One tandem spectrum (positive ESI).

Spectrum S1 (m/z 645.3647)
483.310 100 C30H43O5+
274.071 93
465.300 81 C30H41O4+
119.085 62 C9H11+
466.304 54
133.100 45 C10H13+
171.119 45
147.117 37 C11H15+
447.286 37
627.348 36
121.099 32
159.117 32 C12H15+
173.133 30 C13H17+
275.078 28
What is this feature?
Ion formula C36H53O10+; adduct and structure open. Confidence 0.96. Eluted at 4.1 min.

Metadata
Source: Citrus sinensis
Acquired on: maXis 4G
Preparation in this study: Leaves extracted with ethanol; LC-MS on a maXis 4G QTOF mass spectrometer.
Method: maXis 4G LC-MS
Extract: ethanol
Material: leaf
Project: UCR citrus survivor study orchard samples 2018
